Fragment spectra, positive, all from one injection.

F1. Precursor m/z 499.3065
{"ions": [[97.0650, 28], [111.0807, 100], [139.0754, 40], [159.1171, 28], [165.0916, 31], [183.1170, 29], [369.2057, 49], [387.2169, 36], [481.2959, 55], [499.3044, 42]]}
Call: Composition C30H43O6+; not identified further. (p = 1.00). Retention 178 s.
Assigned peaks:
  97.0650 C6H9O+
  111.0807 C7H11O+
  139.0754 C8H11O2+
  159.1171 C12H15+
  165.0916 C10H13O2+
  183.1170 C14H15+
  369.2057 C23H29O4+
  387.2169 C23H31O5+
  481.2959 C30H41O5+ (H2O lost)
  499.3044 C30H43O6+ (precursor)

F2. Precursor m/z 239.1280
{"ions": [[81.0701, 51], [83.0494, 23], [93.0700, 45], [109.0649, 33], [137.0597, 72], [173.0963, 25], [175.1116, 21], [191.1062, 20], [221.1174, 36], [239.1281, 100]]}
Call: Composition C13H19O4+; not identified further. (p = 1.00). Retention 97 s.
Assigned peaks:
  81.0701 C6H9+
  83.0494 C5H7O+
  93.0700 C7H9+
  109.0649 C7H9O+
  137.0597 C8H9O2+
  173.0963 C12H13O+ (CH6O3 lost)
  175.1116 C12H15O+ (CH2O2 + H2O lost)
  191.1062 C12H15O2+ (CH4O2 lost)
  221.1174 C13H17O3+ (H2O lost)
  239.1281 C13H19O4+ (precursor)

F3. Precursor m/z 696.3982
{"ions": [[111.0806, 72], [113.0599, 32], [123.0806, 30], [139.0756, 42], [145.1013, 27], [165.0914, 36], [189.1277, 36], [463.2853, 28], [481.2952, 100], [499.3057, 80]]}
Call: Tentative: arvenin III (C36H54O12, [M+NH4]+), CC(C)(O)C=CC(=O)C(C)(O)C1C(O)CC2(C)C3CC=C4C(CC(OC5OC(CO)C(O)C(O)C5O)C(=O)C4(C)C)C3(C)C(=O)CC12C, or a close isomer. Retention 191 s.
Assigned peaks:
  111.0806 C7H11O+
  113.0599 C6H9O2+
  123.0806 C8H11O+
  139.0756 C8H11O2+
  145.1013 C11H13+
  189.1277 C13H17O+
  499.3057 C30H43O6+

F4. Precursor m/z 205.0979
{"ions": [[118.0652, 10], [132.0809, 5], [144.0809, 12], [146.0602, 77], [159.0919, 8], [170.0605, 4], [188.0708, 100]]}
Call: [M+H]+, C11H12N2O2, NC(Cc1c[nH]c2ccccc12)C(=O)O, Tryptophan [level 2] The isomer O=C(O)CNCc1c[nH]c2ccccc12 fits about as well. Retention 72 s.
Assigned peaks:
  118.0652 C8H8N+ (C3H5NO2 lost)
  132.0809 C9H10N+ (C2H3NO2 lost)
  144.0809 C10H10N+ (CH3NO2 lost)
  146.0602 C9H8NO+ (C2H5NO lost)
  159.0919 C10H11N2+ (CH2O2 lost)
  170.0605 C11H8NO+ (H2O + NH3 lost)
  188.0708 C11H10NO2+ (NH3 lost)

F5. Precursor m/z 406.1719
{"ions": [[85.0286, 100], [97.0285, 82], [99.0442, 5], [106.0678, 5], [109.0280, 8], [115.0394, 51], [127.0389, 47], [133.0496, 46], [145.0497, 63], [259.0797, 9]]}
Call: Likely formula C17H24O10 ([M+NH4]+, ion C17H28NO10+). (p = 0.98). Retention 88 s.
Candidates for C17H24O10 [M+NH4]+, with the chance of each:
  OC1COC(OCC2OC(Oc3ccccc3)C(O)C(O)C2O)C(O)C1O 43%
  OCC1OC(OCC2OC(Oc3ccccc3)C(O)C(O)C2O)C(O)C1O 22%
  OCC1(O)COC(OCC2OC(Oc3ccccc3)C(O)C(O)C2O)C1O 4%
  not listed 31%
Assigned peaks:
  85.0286 C4H5O2+
  97.0285 C5H5O2+
  99.0442 C5H7O2+
  109.0280 C6H5O2+
  115.0394 C5H7O3+
  127.0389 C6H7O3+
  133.0496 C5H9O4+
  145.0497 C6H9O4+

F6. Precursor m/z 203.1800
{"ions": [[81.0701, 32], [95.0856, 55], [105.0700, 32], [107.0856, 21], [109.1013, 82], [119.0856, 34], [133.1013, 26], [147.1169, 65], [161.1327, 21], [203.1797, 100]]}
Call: Composition C15H23+; not identified further. (p = 1.00). Retention 198 s.
Assigned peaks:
  81.0701 C6H9+
  95.0856 C7H11+
  105.0700 C8H9+ (C7H14 lost)
  107.0856 C8H11+ (C7H12 lost)
  109.1013 C8H13+ (C7H10 lost)
  119.0856 C9H11+ (C6H12 lost)
  133.1013 C10H13+ (C5H10 lost)
  147.1169 C11H15+ (C4H8 lost)
  161.1327 C12H17+ (C3H6 lost)
  203.1797 C15H23+ (precursor)

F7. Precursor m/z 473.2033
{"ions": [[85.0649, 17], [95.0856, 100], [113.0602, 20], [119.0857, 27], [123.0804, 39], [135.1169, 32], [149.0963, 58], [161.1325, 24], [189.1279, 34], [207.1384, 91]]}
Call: Likely formula C22H32O11 ([M+H]+, ion C22H33O11+). (p = 0.90). Retention 142 s.
Assigned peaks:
  85.0649 C5H9O+
  95.0856 C7H11+
  113.0602 C6H9O2+
  119.0857 C9H11+
  123.0804 C8H11O+
  135.1169 C10H15+
  149.0963 C10H13O+
  161.1325 C12H17+
  189.1279 C13H17O+
  207.1384 C13H19O2+

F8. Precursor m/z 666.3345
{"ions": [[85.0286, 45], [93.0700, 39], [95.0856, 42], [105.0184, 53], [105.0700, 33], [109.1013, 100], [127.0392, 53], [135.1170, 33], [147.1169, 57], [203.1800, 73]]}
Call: Likely formula C30H48O15 ([M+NH4]+, ion C30H52NO15+). (p = 0.99). Retention 197 s.
Assigned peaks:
  85.0286 C4H5O2+
  93.0700 C7H9+
  95.0856 C7H11+
  105.0184 C3H5O4+
  105.0700 C8H9+
  109.1013 C8H13+
  127.0392 C6H7O3+
  135.1170 C10H15+
  147.1169 C11H15+
  203.1800 C15H23+

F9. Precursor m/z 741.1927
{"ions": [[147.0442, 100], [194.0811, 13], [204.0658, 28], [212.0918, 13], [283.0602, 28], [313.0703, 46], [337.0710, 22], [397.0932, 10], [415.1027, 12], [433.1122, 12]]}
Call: Not annotated. Retention 161 s.

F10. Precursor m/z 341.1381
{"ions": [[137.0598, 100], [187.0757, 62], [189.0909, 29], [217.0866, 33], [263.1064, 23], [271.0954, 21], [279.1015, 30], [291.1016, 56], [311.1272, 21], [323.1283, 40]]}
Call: Composition C20H21O5+; not identified further. (p = 1.00). Retention 128 s.
Assigned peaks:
  137.0598 C8H9O2+
  187.0757 C12H11O2+
  189.0909 C12H13O2+
  217.0866 C13H13O3+
  263.1064 C18H15O2+ (C2H6O3 lost)
  279.1015 C18H15O3+ (C2H6O2 lost)
  291.1016 C19H15O3+ (CH6O2 lost)
  311.1272 C19H19O4+ (CH2O lost)
  323.1283 C20H19O4+ (H2O lost)

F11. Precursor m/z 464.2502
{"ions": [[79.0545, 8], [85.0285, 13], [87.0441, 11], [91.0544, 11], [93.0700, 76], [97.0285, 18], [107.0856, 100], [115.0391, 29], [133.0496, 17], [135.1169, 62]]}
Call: Level 3: C21H34O10 | [M+NH4]+ | CC1(C)C2CC=C(COC3OC(COC4OCC(O)(CO)C4O)C(O)C(O)C3O)C1C2 or isomer. Retention 189 s.
Assigned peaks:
  79.0545 C6H7+
  85.0285 C4H5O2+
  87.0441 C4H7O2+
  91.0544 C7H7+
  93.0700 C7H9+
  97.0285 C5H5O2+
  107.0856 C8H11+
  115.0391 C5H7O3+
  133.0496 C5H9O4+
  135.1169 C10H15+

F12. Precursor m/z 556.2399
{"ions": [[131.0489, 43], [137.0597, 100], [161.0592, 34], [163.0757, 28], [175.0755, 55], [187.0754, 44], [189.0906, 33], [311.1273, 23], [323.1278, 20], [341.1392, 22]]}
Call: Level 3: C26H34O12 | [M+NH4]+ | COc1cc(C(O)C2COC(c3ccc(OC4OC(CO)C(O)C(O)C4O)c(OC)c3)C2CO)ccc1O or isomer The isomer olivil 4-O-glucopyranoside (COc1cc(CC2(O)COC(c3ccc(OC4OC(CO)C(O)C(O)C4O)c(OC)c3)C2CO)ccc1O) fits about as well. Retention 122 s.
Assigned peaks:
  137.0597 C8H9O2+
  163.0757 C10H11O2+
  175.0755 C11H11O2+
  187.0754 C12H11O2+
  189.0906 C12H13O2+

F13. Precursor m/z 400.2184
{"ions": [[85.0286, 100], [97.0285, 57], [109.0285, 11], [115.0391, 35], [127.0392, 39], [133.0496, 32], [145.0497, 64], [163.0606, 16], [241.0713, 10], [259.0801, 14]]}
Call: Likely formula C16H30O10 ([M+NH4]+, ion C16H34NO10+). (p = 1.00). Retention 116 s.
Candidates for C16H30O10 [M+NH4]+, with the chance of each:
  CC(C)CCOC1OC(COC2OCC(O)C(O)C2O)C(O)C(O)C1O 13%
  CCCCCOC1OC(COC2OCC(O)C(O)C2O)C(O)C(O)C1O (in silico) 7%
  not listed 80%
Assigned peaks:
  85.0286 C4H5O2+
  97.0285 C5H5O2+
  109.0285 C6H5O2+
  115.0391 C5H7O3+
  127.0392 C6H7O3+
  133.0496 C5H9O4+
  145.0497 C6H9O4+
  163.0606 C6H11O5+

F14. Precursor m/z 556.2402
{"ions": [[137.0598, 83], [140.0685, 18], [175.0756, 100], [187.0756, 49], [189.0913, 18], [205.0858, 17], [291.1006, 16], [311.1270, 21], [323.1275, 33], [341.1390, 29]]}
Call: Level 2: C26H34O12 | [M+NH4]+ | COc1cc(C(O)C2COC(c3ccc(OC4OC(CO)C(O)C(O)C4O)c(OC)c3)C2CO)ccc1O The isomer olivil 4-O-glucopyranoside (COc1cc(CC2(O)COC(c3ccc(OC4OC(CO)C(O)C(O)C4O)c(OC)c3)C2CO)ccc1O) fits about as well. Retention 116 s.
Assigned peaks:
  137.0598 C8H9O2+
  175.0756 C11H11O2+
  187.0756 C12H11O2+
  189.0913 C12H13O2+
  205.0858 C12H13O3+
  291.1006 C19H15O3+

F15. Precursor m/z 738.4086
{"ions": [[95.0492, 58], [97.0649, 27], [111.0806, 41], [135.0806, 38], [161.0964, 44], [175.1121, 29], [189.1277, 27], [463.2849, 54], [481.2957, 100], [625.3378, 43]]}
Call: Level 3: C38H56O13 | [M+NH4]+ | Cucurbitacin B 2-O-beta-D-glucoside or isomer | CC(=O)OC(C)(C)C=CC(=O)C(C)(O)C1C(O)CC2(C)C3CC=C4C(CC(OC5OC(CO)C(O)C(O)C5O)C(=O)C4(C)C)C3(C)C(=O)CC12C. Retention 206 s.
Assigned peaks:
  95.0492 C6H7O+
  97.0649 C6H9O+
  111.0806 C7H11O+
  135.0806 C9H11O+
  161.0964 C11H13O+
  175.1121 C12H15O+
  189.1277 C13H17O+
  481.2957 C30H41O5+

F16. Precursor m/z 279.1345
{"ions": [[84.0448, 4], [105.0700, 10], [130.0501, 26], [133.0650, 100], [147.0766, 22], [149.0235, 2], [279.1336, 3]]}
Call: Likely formula C14H18N2O4 ([M+H]+, ion C14H19N2O4+). (p = 0.97). Retention 81 s.
Candidates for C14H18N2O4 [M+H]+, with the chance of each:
  NC(=O)CCC(NCC=Cc1ccc(O)cc1)C(=O)O (in silico) 8%
  NC(CCC(=O)NC1CCOc2ccccc21)C(=O)O (in silico) 5%
  not listed 87%
Assigned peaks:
  84.0448 C4H6NO+
  105.0700 C8H9+
  130.0501 C5H8NO3+
  133.0650 C9H9O+
  147.0766 C5H11N2O3+
  279.1336 C14H19N2O4+ (precursor)

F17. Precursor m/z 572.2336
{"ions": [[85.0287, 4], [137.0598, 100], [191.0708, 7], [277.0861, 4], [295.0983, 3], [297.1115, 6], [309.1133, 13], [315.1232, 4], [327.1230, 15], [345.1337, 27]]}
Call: Likely formula C26H34O13 ([M+NH4]+, ion C26H38NO13+). (p = 0.99). Retention 94 s.
Candidates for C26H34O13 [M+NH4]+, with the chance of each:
  COc1cc(C2OCC(O)(Cc3ccc(OC4OC(CO)C(O)C(O)C4O)c(OC)c3)C2(O)CO)ccc1O 6%
  COc1cc(CC2(O)COC(c3ccc(OC4OC(CO)C(O)C(O)C4O)c(OC)c3)C2(O)CO)ccc1O 4%
  not listed 90%
Assigned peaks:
  137.0598 C8H9O2+
  191.0708 C11H11O3+
  277.0861 C18H13O3+
  297.1115 C18H17O4+
  309.1133 C19H17O4+
  345.1337 C19H21O6+

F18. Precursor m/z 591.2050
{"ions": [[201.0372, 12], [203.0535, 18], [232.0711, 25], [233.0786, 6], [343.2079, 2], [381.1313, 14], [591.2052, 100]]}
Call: Likely formula C27H36O13 ([M+Na]+, ion C27H36NaO13+). (p = 0.95). Retention 153 s.
Candidates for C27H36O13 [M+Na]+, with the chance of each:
  Guaiacylglycerol beta-sinapyl ether 7-O-glucoside, COc1cc(C(OC2OC(CO)C(O)C(O)C2O)C(CO)Oc2c(OC)cc(C=CCO)cc2OC)ccc1O 46%
  COc1cc(C=CCO)ccc1OC(CO)C(OC1OC(CO)C(O)C(O)C1O)c1cc(OC)c(O)c(OC)c1 13%
  Citrusin B, COc1cc(C(O)C(CO)Oc2c(OC)cc(C=CCO)cc2OC)ccc1OC1OC(CO)C(O)C(O)C1O 6%
  not listed 35%
Assigned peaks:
  201.0372 C6H10NaO6+
  203.0535 C6H12NaO6+
  232.0711 C11H13NaO4+•
  233.0786 C11H14NaO4+
  381.1313 C20H22NaO6+
  591.2052 C27H36NaO13+ (precursor)

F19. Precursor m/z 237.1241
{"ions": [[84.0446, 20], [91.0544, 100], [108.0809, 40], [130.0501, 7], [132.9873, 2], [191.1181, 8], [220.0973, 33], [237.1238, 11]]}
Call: Likely formula C12H16N2O3 ([M+H]+, ion C12H17N2O3+). (p = 0.99). Retention 76 s.
Candidates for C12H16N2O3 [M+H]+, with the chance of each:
  2-amino-5-(benzylamino)-5-oxopentanoic acid, NC(CCC(=O)NCc1ccccc1)C(=O)O (in silico) 22%
  not listed 78%
Assigned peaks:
  84.0446 C4H6NO+
  91.0544 C7H7+
  108.0809 C7H10N+
  130.0501 C5H8NO3+
  191.1181 C11H15N2O+ (CH2O2 lost)
  220.0973 C12H14NO3+ (NH3 lost)
  237.1238 C12H17N2O3+ (precursor)

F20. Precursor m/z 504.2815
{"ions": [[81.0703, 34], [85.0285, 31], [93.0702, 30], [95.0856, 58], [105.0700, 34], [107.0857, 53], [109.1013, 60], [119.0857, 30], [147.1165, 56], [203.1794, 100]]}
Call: Likely formula C24H38O10 ([M+NH4]+, ion C24H42NO10+). (p = 0.99). Retention 218 s.
Assigned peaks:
  81.0703 C6H9+
  85.0285 C4H5O2+
  93.0702 C7H9+
  95.0856 C7H11+
  105.0700 C8H9+
  107.0857 C8H11+
  109.1013 C8H13+
  119.0857 C9H11+
  147.1165 C11H15+
  203.1794 C15H23+

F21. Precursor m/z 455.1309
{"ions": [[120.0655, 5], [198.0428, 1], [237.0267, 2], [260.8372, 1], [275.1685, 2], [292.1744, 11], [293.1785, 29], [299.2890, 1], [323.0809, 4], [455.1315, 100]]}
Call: Unknown. Retention 129 s.

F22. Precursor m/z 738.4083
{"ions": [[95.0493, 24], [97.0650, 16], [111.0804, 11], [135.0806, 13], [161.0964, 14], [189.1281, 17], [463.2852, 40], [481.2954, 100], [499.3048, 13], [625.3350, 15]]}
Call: [M+NH4]+ of C38H56O13. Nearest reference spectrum Cucurbitacin B 2-O-beta-D-glucoside, C1(OC2OC(CO)C(O)C(O)C2O)CC2C(=CCC3C2(C)C(=O)CC2(C)C(C(C)(O)C(=O)C=CC(C)(C)OC(C)=O)C(O)CC32C)C(C)(C)C1=O; the fit is partial, so an isomer is as likely. Retention 211 s.
Assigned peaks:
  95.0493 C6H7O+
  97.0650 C6H9O+
  111.0804 C7H11O+
  135.0806 C9H11O+
  161.0964 C11H13O+
  189.1281 C13H17O+
  481.2954 C30H41O5+

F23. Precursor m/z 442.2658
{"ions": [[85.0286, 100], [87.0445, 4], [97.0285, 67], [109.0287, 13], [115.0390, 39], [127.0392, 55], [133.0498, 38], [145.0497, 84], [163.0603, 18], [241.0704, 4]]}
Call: C19H36O10, seen as [M+NH4]+. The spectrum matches 2-octoxy-6-[[(2S,3R,4S,5R)-3,4,5-trihydroxyoxan-2-yl]oxymethyl]oxane-3,4,5-triol, CCCCCCCCOC1OC(COC2OCC(O)C(O)C2O)C(O)C(O)C1O (MSI level 2). Regioisomers cannot be ruled out by MS2. Retention 187 s.
Assigned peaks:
  85.0286 C4H5O2+
  87.0445 C4H7O2+
  97.0285 C5H5O2+
  109.0287 C6H5O2+
  115.0390 C5H7O3+
  127.0392 C6H7O3+
  133.0498 C5H9O4+
  145.0497 C6H9O4+
  163.0603 C6H11O5+
  241.0704 C11H13O6+

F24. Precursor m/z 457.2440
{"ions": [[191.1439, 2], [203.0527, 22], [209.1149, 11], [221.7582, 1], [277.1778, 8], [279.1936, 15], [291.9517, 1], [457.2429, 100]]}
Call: Unassigned. Retention 140 s.

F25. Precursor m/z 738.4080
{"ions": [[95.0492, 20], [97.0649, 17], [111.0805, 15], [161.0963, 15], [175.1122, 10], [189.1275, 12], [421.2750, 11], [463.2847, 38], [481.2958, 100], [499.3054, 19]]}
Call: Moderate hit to Cucurbitacin B 2-O-beta-D-glucoside, CC(=O)OC(C)(C)C=CC(=O)C(C)(O)C1C(O)CC2(C)C3CC=C4C(CC(OC5OC(CO)C(O)C(O)C5O)C(=O)C4(C)C)C3(C)C(=O)CC12C; C38H56O13 as [M+NH4]+. The formula is firmer than the structure. Retention 217 s.
Assigned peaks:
  95.0492 C6H7O+
  97.0649 C6H9O+
  111.0805 C7H11O+
  161.0963 C11H13O+
  175.1122 C12H15O+
  189.1275 C13H17O+
  421.2750 C28H37O3+
  481.2958 C30H41O5+
  499.3054 C30H43O6+

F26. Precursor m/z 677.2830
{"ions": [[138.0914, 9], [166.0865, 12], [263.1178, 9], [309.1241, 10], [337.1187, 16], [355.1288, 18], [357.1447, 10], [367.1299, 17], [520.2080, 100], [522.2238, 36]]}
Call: Likely formula C35H40N4O10 ([M+H]+, ion C35H41N4O10+). Likely class: Tetrapyrroles and derivatives. (p = 0.91). Retention 172 s.
Assigned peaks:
  138.0914 C8H12NO+
  166.0865 C9H12NO2+
  263.1178 C17H15N2O+
  309.1241 C18H17N2O3+
  337.1187 C19H17N2O4+
  355.1288 C19H19N2O5+
  357.1447 C19H21N2O5+
  367.1299 C20H19N2O5+
  520.2080 C28H30N3O7+
  522.2238 C28H32N3O7+

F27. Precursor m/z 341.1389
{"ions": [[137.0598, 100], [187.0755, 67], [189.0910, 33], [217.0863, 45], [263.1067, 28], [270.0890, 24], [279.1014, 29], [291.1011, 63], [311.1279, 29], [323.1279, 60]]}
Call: Composition C20H21O5+; not identified further. (p = 1.00). Retention 118 s.
Assigned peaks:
  137.0598 C8H9O2+
  187.0755 C12H11O2+
  189.0910 C12H13O2+
  217.0863 C13H13O3+
  263.1067 C18H15O2+ (C2H6O3 lost)
  270.0890 C16H14O4+•
  279.1014 C18H15O3+ (C2H6O2 lost)
  291.1011 C19H15O3+ (CH6O2 lost)
  311.1279 C19H19O4+ (CH2O lost)
  323.1279 C20H19O4+ (H2O lost)

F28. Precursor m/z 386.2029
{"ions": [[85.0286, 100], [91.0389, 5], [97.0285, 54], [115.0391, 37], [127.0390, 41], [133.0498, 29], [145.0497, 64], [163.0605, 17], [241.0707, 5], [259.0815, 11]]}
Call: Likely formula C15H28O10 ([M+NH4]+, ion C15H32NO10+). (p = 1.00). Retention 85 s.
Candidates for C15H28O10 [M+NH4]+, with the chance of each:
  CCCCOC1OC(COC2OCC(O)C(O)C2O)C(O)C(O)C1O (in silico) 7%
  CCC(C)OC1OC(COC2OCC(O)C(O)C2O)C(O)C(O)C1O (in silico) 5%
  CC(C)COC1OC(COC2OCC(O)C(O)C2O)C(O)C(O)C1O (in silico) 4%
  not listed 84%
Assigned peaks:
  85.0286 C4H5O2+
  91.0389 C3H7O3+
  97.0285 C5H5O2+
  115.0391 C5H7O3+
  127.0390 C6H7O3+
  133.0498 C5H9O4+
  145.0497 C6H9O4+
  163.0605 C6H11O5+

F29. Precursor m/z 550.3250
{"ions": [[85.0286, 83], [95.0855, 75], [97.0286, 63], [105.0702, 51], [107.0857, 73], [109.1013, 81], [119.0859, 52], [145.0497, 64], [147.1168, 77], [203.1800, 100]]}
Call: Likely formula C26H44O11 ([M+NH4]+, ion C26H48NO11+). Likely class: Prenol lipids. (p = 0.99). Retention 196 s.
Assigned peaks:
  85.0286 C4H5O2+
  95.0855 C7H11+
  97.0286 C5H5O2+
  105.0702 C8H9+
  107.0857 C8H11+
  109.1013 C8H13+
  119.0859 C9H11+
  145.0497 C6H9O4+
  147.1168 C11H15+
  203.1800 C15H23+

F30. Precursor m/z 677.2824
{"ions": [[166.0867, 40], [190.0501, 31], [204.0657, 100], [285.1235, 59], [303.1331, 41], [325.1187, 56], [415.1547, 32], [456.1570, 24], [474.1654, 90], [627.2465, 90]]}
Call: Likely formula C35H40N4O10 ([M+H]+, ion C35H41N4O10+). (p = 0.99). Retention 182 s.
Assigned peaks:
  166.0867 C9H12NO2+
  190.0501 C10H8NO3+
  204.0657 C11H10NO3+
  285.1235 C16H17N2O3+
  303.1331 C16H19N2O4+
  325.1187 C18H17N2O4+
  415.1547 C26H23O5+
  456.1570 C26H22N3O5+
  474.1654 C26H24N3O6+
  627.2465 C34H35N4O8+ (CH6O2 lost)

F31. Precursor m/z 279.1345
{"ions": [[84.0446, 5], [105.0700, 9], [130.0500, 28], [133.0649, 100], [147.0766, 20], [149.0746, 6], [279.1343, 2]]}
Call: Likely formula C14H18N2O4 ([M+H]+, ion C14H19N2O4+). (p = 0.98). Retention 86 s.
Candidates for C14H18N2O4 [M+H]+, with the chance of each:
  NC(=O)CCC(NCC=Cc1ccc(O)cc1)C(=O)O (in silico) 8%
  NC(CCC(=O)NC1CCOc2ccccc21)C(=O)O (in silico) 5%
  not listed 87%
Assigned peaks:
  84.0446 C4H6NO+
  105.0700 C8H9+
  130.0500 C5H8NO3+
  133.0649 C9H9O+
  147.0766 C5H11N2O3+
  279.1343 C14H19N2O4+ (precursor)

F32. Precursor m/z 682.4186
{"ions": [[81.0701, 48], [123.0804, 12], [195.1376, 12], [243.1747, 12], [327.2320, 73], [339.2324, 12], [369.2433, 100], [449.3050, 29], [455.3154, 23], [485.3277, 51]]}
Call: Likely formula C36H56O11 ([M+NH4]+, ion C36H60NO11+). Likely class: Steroids and steroid derivatives. (p = 0.96). Retention 180 s.
Assigned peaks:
  81.0701 C6H9+
  123.0804 C8H11O+
  195.1376 C12H19O2+
  243.1747 C17H23O+
  327.2320 C22H31O2+
  339.2324 C23H31O2+
  369.2433 C24H33O3+
  455.3154 C29H43O4+
  485.3277 C30H45O5+

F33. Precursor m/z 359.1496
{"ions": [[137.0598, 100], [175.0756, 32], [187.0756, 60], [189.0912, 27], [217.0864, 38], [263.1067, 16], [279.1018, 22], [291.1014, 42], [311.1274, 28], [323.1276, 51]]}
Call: [M+H]+, C20H22O6, c1(C2OCC3C(c4ccc(O)c(OC)c4)OCC23)ccc(O)c(OC)c1, pinoresinol [level 2]. Retention 115 s.
Assigned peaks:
  137.0598 C8H9O2+
  175.0756 C11H11O2+
  187.0756 C12H11O2+
  189.0912 C12H13O2+
  217.0864 C13H13O3+
  263.1067 C18H15O2+ (C2H8O4 lost)
  279.1018 C18H15O3+ (C2H8O3 lost)
  291.1014 C19H15O3+ (CH8O3 lost)
  311.1274 C19H19O4+ (CH4O2 lost)
  323.1276 C20H19O4+ (2 H2O lost)

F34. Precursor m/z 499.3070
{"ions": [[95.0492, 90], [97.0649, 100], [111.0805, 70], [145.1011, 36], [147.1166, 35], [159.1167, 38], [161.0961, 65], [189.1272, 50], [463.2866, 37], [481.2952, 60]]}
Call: Composition C30H43O6+; not identified further. (p = 1.00). Retention 207 s.
Assigned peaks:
  95.0492 C6H7O+
  97.0649 C6H9O+
  111.0805 C7H11O+
  145.1011 C11H13+
  147.1166 C11H15+
  159.1167 C12H15+
  161.0961 C11H13O+
  189.1272 C13H17O+
  463.2866 C30H39O4+ (2 H2O lost)
  481.2952 C30H41O5+ (H2O lost)

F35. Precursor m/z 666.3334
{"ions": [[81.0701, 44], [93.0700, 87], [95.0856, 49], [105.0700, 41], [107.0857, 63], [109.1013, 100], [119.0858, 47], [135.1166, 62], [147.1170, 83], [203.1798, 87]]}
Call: Likely formula C30H48O15 ([M+NH4]+, ion C30H52NO15+). (p = 0.98). Retention 192 s.
Assigned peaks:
  81.0701 C6H9+
  93.0700 C7H9+
  95.0856 C7H11+
  105.0700 C8H9+
  107.0857 C8H11+
  109.1013 C8H13+
  119.0858 C9H11+
  135.1166 C10H15+
  147.1170 C11H15+
  203.1798 C15H23+

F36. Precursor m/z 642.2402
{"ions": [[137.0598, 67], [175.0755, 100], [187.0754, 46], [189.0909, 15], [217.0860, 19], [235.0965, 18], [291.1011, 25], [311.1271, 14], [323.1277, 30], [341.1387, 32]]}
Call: Likely formula C29H36O15 ([M+NH4]+, ion C29H40NO15+). (p = 0.99). Retention 128 s.
Assigned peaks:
  137.0598 C8H9O2+
  175.0755 C11H11O2+
  187.0754 C12H11O2+
  189.0909 C12H13O2+
  217.0860 C13H13O3+
  235.0965 C13H15O4+
  291.1011 C19H15O3+
  311.1271 C19H19O4+
  323.1277 C20H19O4+
  341.1387 C20H21O5+

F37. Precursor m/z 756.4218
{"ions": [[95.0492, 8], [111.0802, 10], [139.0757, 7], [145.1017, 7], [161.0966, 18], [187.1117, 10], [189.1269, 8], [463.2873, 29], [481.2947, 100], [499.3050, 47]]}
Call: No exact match. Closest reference: Cucurbitacin B 2-O-beta-D-glucoside, CC(=O)OC(C)(C)C=CC(=O)C(C)(O)C1C(O)CC2(C)C3CC=C4C(CC(OC5OC(CO)C(O)C(O)C5O)C(=O)C4(C)C)C3(C)C(=O)CC12C ([M+NH4]+ 738.4059), shifted by +18.0106 (+H2O). Ion formula C38H62NO14+. The formula is firmer than the structure. Retention 199 s.
Assigned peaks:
  95.0492 C6H7O+
  111.0802 C7H11O+
  139.0757 C8H11O2+
  145.1017 C11H13+
  161.0966 C11H13O+
  187.1117 C13H15O+
  189.1269 C13H17O+
  499.3050 C30H43O6+

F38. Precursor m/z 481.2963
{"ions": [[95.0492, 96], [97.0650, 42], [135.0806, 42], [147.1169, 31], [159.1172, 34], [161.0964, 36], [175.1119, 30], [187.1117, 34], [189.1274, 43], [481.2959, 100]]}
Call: Composition C30H41O5+; not identified further. Likely class: Steroids and steroid derivatives. (p = 1.00). Retention 207 s.
Assigned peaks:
  95.0492 C6H7O+
  97.0650 C6H9O+
  135.0806 C9H11O+
  147.1169 C11H15+
  159.1172 C12H15+
  161.0964 C11H13O+
  175.1119 C12H15O+
  187.1117 C13H15O+
  189.1274 C13H17O+
  481.2959 C30H41O5+ (precursor)

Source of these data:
Source: Cucumis melo
Acquired on: Q Exactive
Study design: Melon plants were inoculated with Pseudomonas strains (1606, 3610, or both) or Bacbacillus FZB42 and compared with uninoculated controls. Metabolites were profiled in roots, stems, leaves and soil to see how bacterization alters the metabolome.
Treatment: Pseudomonas 1606
Material: stem 5
Study: bacterized plants
